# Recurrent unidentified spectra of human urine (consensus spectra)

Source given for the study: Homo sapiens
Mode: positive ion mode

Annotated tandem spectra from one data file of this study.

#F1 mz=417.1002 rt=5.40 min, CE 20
106.9934  2; 169.9969  2;
199.0217  5 (C6H8NaO6+); 199.1086  2;
223.1079  2; 233.0702  5;
241.0688  68 (C9H14NaO6+); 269.0809  6;
286.0502  2; 348.0695  2;
357.0616  7; 371.0105  2;
390.0165  2; 417.1015  100 (C15H22NaO12+ (precursor))
Annotation: Ion C15H22NaO12+, likely [M+Na]+ of C15H22O12; structure open. Another ion of the same compound would help confirm this. Confidence 0.92.

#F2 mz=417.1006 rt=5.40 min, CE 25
128.0703  2; 129.1021  2;
162.2119  2; 199.0215  5 (C6H8NaO6+);
204.8726  2; 241.0681  100 (C9H14NaO6+);
258.9258  2; 288.9678  3;
301.0733  6; 326.9066  2;
341.3929  2; 383.1281  2;
411.8495  2; 417.1004  49 (C15H22NaO12+ (precursor))
Annotation: Ion C15H22NaO12+, likely [M+Na]+ of C15H22O12; structure open. Another ion of the same compound would help confirm this. Confidence 0.92.

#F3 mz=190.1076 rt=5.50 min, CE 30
55.0181  11 (C3H3O+); 56.9650  13;
69.0701  100 (C5H9+); 73.0651  7 (C4H9O+);
76.0218  9; 76.0396  67 (C2H6NO2+);
97.0651  11 (C6H9O+ loss of C2H7NO3); 138.9847  6;
161.9841  4; 162.0916  4;
166.9794  23; 167.0018  8;
169.0176  4; 185.0125  8
Annotation: The ion is C8H16NO4+. Likely class: Carboxylic acids and derivatives. Confidence 1.00.

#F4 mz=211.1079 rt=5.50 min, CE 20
70.0653  8 (C4H8N+); 85.0399  4 (C3H5N2O+);
86.0603  3 (C4H8NO+); 96.0811  2 (C6H10N+);
113.0348  3 (C4H5N2O2+ loss of C6H10O); 113.1076  5 (C6H13N2+ loss of C4H2O3);
114.0552  2 (C5H8NO2+ loss of C5H7NO); 134.0967  4 (C9H12N+ loss of CH3NO3);
141.1025  31 (C7H13N2O+ loss of C3H2O2); 169.0970  2 (C8H13N2O2+ loss of C2H2O);
175.0868  2 (C10H11N2O+ loss of 2 H2O); 188.0371  17;
193.0971  5 (C10H13N2O2+ loss of H2O); 211.1079  100 (C10H15N2O3+ (precursor))
Annotation: The ion is C10H15N2O3+. May be an in-source fragment. Confidence 0.98.

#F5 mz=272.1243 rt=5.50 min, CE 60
56.9649  2; 70.0653  100 (C4H8N+);
96.0445  3; 113.0710  2;
121.0761  2; 134.0602  3;
138.1027  3; 139.0866  3;
142.9799  2; 149.0711  17 (C8H9N2O+);
166.0976  6 (C8H12N3O+); 167.0815  3;
184.1081  7 (C8H14N3O2+ loss of C3H4O3); 202.9817  2
Annotation: Tentative composition C11H18N3O5+. Confidence 0.71.

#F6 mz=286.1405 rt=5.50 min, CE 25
69.0700  11 (C5H9+); 86.0968  51 (C5H12N+);
99.0556  10 (C4H7N2O+); 115.0506  33 (C4H7N2O2+);
121.0286  13 (C7H5O2+); 127.0506  58 (C5H7N2O2+);
155.1184  77 (C8H15N2O+); 172.0721  69 (C6H10N3O3+);
178.9794  27; 183.1133  100 (C9H15N2O2+);
240.0518  35; 240.1347  60 (C11H18N3O3+ loss of CH2O2);
258.0619  26; 280.9053  21
Annotation: The ion is C12H20N3O5+. Confidence 0.99.

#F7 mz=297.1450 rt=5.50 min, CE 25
84.0811  8 (C5H10N+); 86.0967  2 (C5H12N+);
100.0760  5 (C5H10NO+); 121.0287  3 (C7H5O2+);
126.0553  9 (C6H8NO2+); 126.0917  3 (C7H12NO+);
130.0866  7 (C6H12NO2+); 154.0865  2 (C8H12NO2+);
169.1338  3 (C9H17N2O+); 172.0971  2 (C8H14NO3+);
209.1288  2 (C11H17N2O2+ loss of C3H4O3); 253.1552  2 (C13H21N2O3+ loss of CO2);
255.1344  7 (C12H19N2O4+ loss of C2H2O); 297.1449  100 (C14H21N2O5+ (precursor))
Annotation: Ion C14H21N2O5+, likely [M+H]+ of C14H20N2O5; structure open. Likely class: Carboxylic acids and derivatives. Confidence 0.91.
Ranked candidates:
- CC(=O)NC(CCCCn1ccc(=O)c(O)c1C)C(=O)O as [M+H]+ (in silico), p=0.07
- CC(=O)NC(CCCC[n+]1cc(O)cc(CO)c1)C(=O)O as [M]+, p=0.06
- CC(=O)NC(CCCCn1cc(O)c(=O)cc1C)C(=O)O as [M+H]+ (in silico), p=0.05
- not listed, p=0.82

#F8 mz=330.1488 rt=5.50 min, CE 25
86.0966  3; 121.0286  3;
171.0590  5 (C7H11N2OS+); 215.1392  2;
239.1213  4 (C12H19N2OS+ loss of C2H5NO3); 240.0559  3;
241.1009  100 (C11H17N2O2S+ loss of C3H7NO2); 243.1165  3;
244.1054  2; 249.1059  14 (C13H17N2OS+ loss of CH7NO3);
266.1327  22 (C13H20N3OS+ loss of CH2O2 + H2O); 284.1432  17 (C13H22N3O2S+ loss of CH2O2);
288.9694  10; 330.1486  16 (C14H24N3O4S+ (precursor))
Annotation: The ion is C14H24N3O4S+. Confidence 0.97.

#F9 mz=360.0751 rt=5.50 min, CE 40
71.0129  3; 73.0286  5 (C3H5O2+);
85.0286  11 (C4H5O2+); 113.0235  6 (C5H5O3+);
122.0603  5 (C7H8NO+); 126.0136  15 (C6H6OS+•);
131.0341  4; 132.0446  4 (C8H6NO+);
133.0525  7; 134.0602  3;
139.0214  41 (C7H7OS+); 166.0323  100 (C8H8NOS+);
184.0430  5 (C8H10NO2S+); 226.9988  3
Annotation: Ion C14H18NO8S+, likely [M+H]+ of C14H17NO8S; structure open. Confidence 0.96.

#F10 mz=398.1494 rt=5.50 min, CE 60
56.9649  1; 84.0810  1;
121.0285  1; 134.0462  1;
134.0602  2; 165.0230  8 (C6H5N4S+);
182.0496  19 (C6H8N5S+); 194.0496  100 (C7H8N5S+);
197.0123  3; 205.0543  2;
208.0653  3; 231.0699  5;
248.0965  5; 266.1070  13 (C11H16N5OS+)
Annotation: Ion C16H24N5O5S+, likely [M+H]+ of C16H23N5O5S; structure open. Confidence 0.98.

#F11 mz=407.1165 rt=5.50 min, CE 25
98.0602  1; 121.0285  2;
126.0550  2; 195.1132  1;
213.1241  5; 224.0009  1;
231.0843  100 (C8H16NaO6+); 306.0261  2;
310.1770  4; 319.0753  3;
381.0466  1; 382.0420  2;
407.1172  13 (C14H24NaO12+ (precursor))
Annotation: Ion C14H24NaO12+, likely [M+Na]+ of C14H24O12; structure open. Confidence 0.91.

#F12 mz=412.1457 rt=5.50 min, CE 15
87.0444  34 (C4H7O2+); 101.0601  29 (C5H9O2+);
119.0342  5 (C4H7O4+); 141.0183  6 (C6H5O4+);
143.0341  6 (C6H7O4+); 178.2268  8;
201.0763  30 (C9H13O5+); 219.0867  100 (C9H15O6+);
235.1077  4; 236.0918  4;
236.1143  9; 268.0794  5;
298.1081  4; 377.1089  10 (C15H21O11+ loss of H2O + NH3)
Annotation: Ion C15H26NO12+, likely [M+NH4]+ of C15H22O12; structure open. Confidence 0.97.

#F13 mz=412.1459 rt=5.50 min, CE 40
85.0287  45 (C4H5O2+); 87.0444  59 (C4H7O2+);
97.0287  15 (C5H5O2+); 101.0601  24 (C5H9O2+);
113.0237  32 (C5H5O3+); 119.0341  12 (C4H7O4+);
125.0235  12 (C6H5O3+); 127.0394  17 (C6H7O3+);
141.0186  43 (C6H5O4+); 143.0341  16 (C6H7O4+);
159.0656  16 (C7H11O4+); 201.0762  100 (C9H13O5+);
236.1038  22 (C13H16O4+•); 255.0412  13
Annotation: Ion C15H26NO12+, likely [M+NH4]+ of C15H22O12; structure open. Confidence 0.96.

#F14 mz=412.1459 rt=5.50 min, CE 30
85.0287  19 (C4H5O2+); 87.0444  58 (C4H7O2+);
101.0601  33 (C5H9O2+); 113.0236  15 (C5H5O3+);
117.0548  9 (C5H9O3+); 119.0342  9 (C4H7O4+);
141.0185  29 (C6H5O4+); 143.0341  17 (C6H7O4+);
159.0657  18 (C7H11O4+); 201.0762  100 (C9H13O5+);
219.0868  53 (C9H15O6+); 236.0922  9 (C12H14NO4+);
236.1030  11; 236.1288  9 (C13H18NO3+)
Annotation: Ion C15H26NO12+, likely [M+NH4]+ of C15H22O12; structure open. Confidence 0.98.

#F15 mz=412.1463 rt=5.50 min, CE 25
85.0285  12 (C4H5O2+); 87.0443  57 (C4H7O2+);
101.0600  36 (C5H9O2+); 111.0443  21 (C6H7O2+);
126.0551  15; 141.0186  31 (C6H5O4+);
143.0340  14 (C6H7O4+); 159.0656  19 (C7H11O4+);
201.0761  95 (C9H13O5+); 219.0867  100 (C9H15O6+);
236.0918  45 (C12H14NO4+); 236.1119  18;
236.1286  25 (C13H18NO3+); 298.1073  24
Annotation: The ion is C15H26NO12+. Confidence 0.99.

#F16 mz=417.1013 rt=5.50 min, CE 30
70.0654  9; 114.0663  5;
129.1025  3; 162.0554  4;
171.1133  3; 181.0978  10;
199.0219  5 (C6H8NaO6+); 199.1081  4;
223.0757  4; 241.0689  100 (C9H14NaO6+);
273.0405  3; 304.1612  7;
357.0616  3; 417.1015  23 (C15H22NaO12+ (precursor))
Annotation: Ion C15H22NaO12+, likely [M+Na]+ of C15H22O12; structure open. Another ion of the same compound would help confirm this. Confidence 0.92.

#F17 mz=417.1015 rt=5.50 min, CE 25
70.0651  5; 84.0808  4;
129.1023  5; 178.2268  7;
199.0214  5 (C6H8NaO6+); 217.1186  3;
223.0756  4; 240.0184  3;
241.0685  100 (C9H14NaO6+); 241.1056  3;
252.0180  2; 301.0739  3;
345.0970  3; 417.1015  48 (C15H22NaO12+ (precursor))
Annotation: Ion C15H22NaO12+, likely [M+Na]+ of C15H22O12; structure open. Another ion of the same compound would help confirm this. Confidence 0.92.

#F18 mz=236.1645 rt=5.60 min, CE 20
70.0279  3; 84.9589  5;
120.0802  10 (C8H10N+); 121.0278  100 (C7H5O2+);
122.0311  8; 144.0650  3;
150.0069  7; 168.0174  3;
173.0231  3; 194.9975  4;
213.9225  4; 214.0453  9;
226.0385  11; 236.1639  11 (C14H22NO2+ (precursor))
Annotation: The ion is C14H22NO2+. Confidence 0.94.

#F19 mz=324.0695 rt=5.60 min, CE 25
114.0664  6; 121.0285  1;
146.0601  1; 147.0554  4;
148.0372  100 (C6H7NNaO2+); 148.0584  5;
184.0457  1; 199.0215  4 (C6H8NaO6+);
208.0283  3; 226.0390  5;
244.0971  2; 252.0183  11;
270.0288  8
Annotation: Ion C12H15NNaO8+, likely [M+Na]+ of C12H15NO8; structure open. Confidence 0.97.

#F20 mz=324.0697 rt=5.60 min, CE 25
70.0653  2; 114.0662  2;
146.0601  3; 147.0552  6;
148.0372  100 (C6H7NNaO2+); 148.0585  6;
184.0457  4; 189.0694  4;
190.0728  6; 199.0214  7 (C6H8NaO6+);
204.0688  2; 252.0190  3;
264.1591  2; 324.0721  7 (C12H15NNaO8+ (precursor))
Annotation: Ion C12H15NNaO8+, likely [M+Na]+ of C12H15NO8; structure open. Confidence 0.95.

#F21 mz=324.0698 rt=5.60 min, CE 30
116.0707  3; 121.0285  2;
147.0556  7; 148.0372  100 (C6H7NNaO2+);
148.0588  7; 181.0979  2;
184.0460  4; 204.0692  2;
208.0282  3; 226.0389  7;
226.9996  2; 244.0972  4;
252.0185  6; 270.0288  2
Annotation: Ion C12H15NNaO8+, likely [M+Na]+ of C12H15NO8; structure open. Confidence 0.95.

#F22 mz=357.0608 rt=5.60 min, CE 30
70.0648  4 (C4H8N+); 72.0805  7 (C4H10N+);
84.0442  17 (C4H6NO+); 98.0598  5 (C5H8NO+);
99.0676  15; 114.0370  11 (C5H8NS+);
116.0163  4 (C4H6NOS+); 119.0523  6 (C5H11OS+);
120.9952  6 (C3H5O3S+); 130.0497  100 (C5H8NO3+);
136.0789  6 (C5H14NOS+); 162.0218  90 (C5H8NO3S+);
178.0353  4 (C6H12NOS2+); 210.0074  9 (C6H12NOS3+)
Annotation: Ion C11H21N2O5S3+, likely [M+H]+ of C11H20N2O5S3; structure open. Likely class: Carboxylic acids and derivatives. Confidence 0.91.

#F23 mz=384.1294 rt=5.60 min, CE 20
147.0443  100 (C9H7O2+); 207.0541  1;
208.0971  20 (C11H14NO3+); 230.0576  1;
323.0765  14 (C15H15O8+ loss of C2H7NO); 384.1299  21 (C17H22NO9+ (precursor))
Annotation: The ion is C17H22NO9+. Likely class: Organooxygen compounds. Confidence 0.96.

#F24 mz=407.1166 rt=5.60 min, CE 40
70.0654  3; 98.0601  2;
116.0707  1; 121.0286  2;
126.0550  1; 134.0601  2;
173.0788  1; 213.1235  4;
224.0007  2; 231.0843  100 (C8H16NaO6+)
Annotation: Ion C14H24NaO12+, likely [M+Na]+ of C14H24O12; structure open. Confidence 0.90.

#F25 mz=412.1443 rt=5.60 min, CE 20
87.0443  100 (C4H7O2+); 101.0600  38 (C5H9O2+);
119.0341  9 (C4H7O4+); 122.0714  11;
141.0186  16 (C6H5O4+); 143.0340  8 (C6H7O4+);
159.0654  6 (C7H11O4+); 165.0914  7 (C10H13O2+);
183.1018  16 (C10H15O3+); 201.0761  35 (C9H13O5+);
219.0867  58 (C9H15O6+); 236.0921  18 (C12H14NO4+);
283.1225  7; 317.1241  9 (C14H21O8+ loss of CH5NO4)
Annotation: Ion C15H26NO12+, likely [M+NH4]+ of C15H22O12; structure open. Confidence 0.96.

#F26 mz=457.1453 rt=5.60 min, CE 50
70.0282  9 (C3H4NO+); 70.0646  4 (C4H8N+);
74.0231  3; 85.0279  8 (C4H5O2+);
95.0122  4 (C5H3O2+); 97.0279  6 (C5H5O2+);
103.0537  3; 120.0803  100 (C8H10N+);
130.0646  7 (C9H8N+); 141.0177  10 (C6H5O4+);
166.0858  3; 189.1015  3;
218.0807  4; 235.1072  5 (C12H15N2O3+)
Annotation: The ion is C19H25N2O11+. Likely class: Carboxylic acids and derivatives. Confidence 0.99.

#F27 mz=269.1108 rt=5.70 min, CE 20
109.0285  2 (C6H5O2+); 154.0840  14 (C6H13NNaO2+);
156.0268  31 (C4H7NNaO4+); 170.0426  4 (C5H9NNaO4+ loss of C5H9NO);
205.0971  2; 209.1326  2;
209.9831  2; 224.0896  4 (C9H15NNaO4+ loss of CH3NO);
227.0229  3; 227.0490  3;
233.0924  3; 251.1026  4;
252.0845  8 (C10H15NNaO5+ loss of NH3); 269.1114  100 (C10H18N2NaO5+ (precursor))
Annotation: Ion C10H18N2NaO5+, likely [M+Na]+ of C10H18N2O5; structure open. Confidence 0.97.

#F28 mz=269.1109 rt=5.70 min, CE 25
70.0653  4 (C4H8N+); 114.0664  4;
154.0840  24 (C6H13NNaO2+); 156.0269  89 (C4H7NNaO4+);
164.0708  8 (C9H10NO2+); 196.0947  4 (C8H15NNaO3+ loss of C2H3NO2);
206.0127  5; 209.1322  3;
224.0233  7; 224.0894  10 (C9H15NNaO4+ loss of CH3NO);
252.0588  3; 252.0844  11 (C10H15NNaO5+ loss of NH3);
252.0985  5; 269.1110  100 (C10H18N2NaO5+ (precursor))
Annotation: Ion C10H18N2NaO5+, likely [M+Na]+ of C10H18N2O5; structure open. Confidence 1.00.

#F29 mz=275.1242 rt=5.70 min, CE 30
70.0290  22 (C3H4NO+); 72.0810  100 (C4H10N+);
88.0396  36 (C3H6NO2+); 118.0866  29 (C5H12NO2+);
130.0502  11 (C5H8NO3+); 137.0600  32 (C8H9O2+);
141.1025  19 (C7H13N2O+); 158.0451  15 (C6H8NO4+);
187.1080  44 (C8H15N2O3+ loss of C3H4O3); 189.9953  15;
197.1159  22; 224.0234  12;
233.0108  19; 251.9956  16
Annotation: Ion C11H19N2O6+, likely [M+H]+ of C11H18N2O6; structure open. Likely class: Carboxylic acids and derivatives. Confidence 1.00.

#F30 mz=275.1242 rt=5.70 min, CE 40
55.0545  6 (C4H7+); 70.0290  28 (C3H4NO+);
72.0810  100 (C4H10N+); 74.0239  7 (C2H4NO2+);
88.0396  43 (C3H6NO2+); 118.0866  14 (C5H12NO2+);
137.0600  38 (C8H9O2+); 141.1026  16 (C7H13N2O+);
187.1080  12 (C8H15N2O3+ loss of C3H4O3); 197.1157  7;
208.0061  6; 224.0009  15;
233.0107  14; 251.9955  6
Annotation: Ion C11H19N2O6+, likely [M+H]+ of C11H18N2O6; structure open. Confidence 0.96.

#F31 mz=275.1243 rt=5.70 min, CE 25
70.0291  18 (C3H4NO+); 72.0811  100 (C4H10N+);
88.0397  24 (C3H6NO2+); 118.0866  43 (C5H12NO2+);
130.0502  14 (C5H8NO3+); 132.9699  14;
137.0601  46 (C8H9O2+); 154.0868  17 (C8H12NO2+);
158.0452  26 (C6H8NO4+); 187.1082  50 (C8H15N2O3+ loss of C3H4O3);
196.0974  16 (C10H14NO3+ loss of CH5NO3); 197.1160  15;
233.1135  19 (C9H17N2O5+ loss of C2H2O); 251.9960  16
Annotation: Ion C11H19N2O6+, likely [M+H]+ of C11H18N2O6; structure open. Confidence 1.00.

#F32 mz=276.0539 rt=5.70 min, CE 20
84.9599  2; 85.0286  5 (C4H5O2+);
136.0520  3; 137.0599  78 (C8H9O2+);
154.0865  56 (C8H12NO2+); 179.0705  2;
196.0971  100 (C10H14NO3+ loss of SO3); 206.0127  2;
217.0168  31 (C8H9O5S+ loss of C2H5NO); 225.0438  5;
234.0433  32 (C8H12NO5S+ loss of C2H2O); 235.0279  4;
253.0386  6; 276.0539  21 (C10H14NO6S+ (precursor))
Annotation: Ion C10H14NO6S+, likely [M+H]+ of C10H13NO6S; structure open. Likely class: Organic sulfuric acids and derivatives. Confidence 0.98.
Ranked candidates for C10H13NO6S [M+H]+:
- CC(=O)NCCc1ccc(O)c(OS(=O)(=O)O)c1 (in silico), p=0.13
- CC(=O)NCCc1ccc(OS(=O)(=O)O)c(O)c1 (in silico), p=0.11
- not listed, p=0.76

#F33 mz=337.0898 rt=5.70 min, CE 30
97.0284  1 (C5H5O2+); 143.0162  1;
160.9854  1; 175.0366  2 (C8H8NaO3+);
178.2280  1; 185.0423  4 (C6H10NaO5+);
188.0707  1; 202.0697  1;
203.0732  1; 218.0560  2 (C10H11NaO4+•);
263.0777  1; 308.9004  1;
337.0897  100 (C14H18NaO8+ (precursor))
Annotation: Ion C14H18NaO8+, likely [M+Na]+ of C14H18O8; structure open. Confidence 0.93.
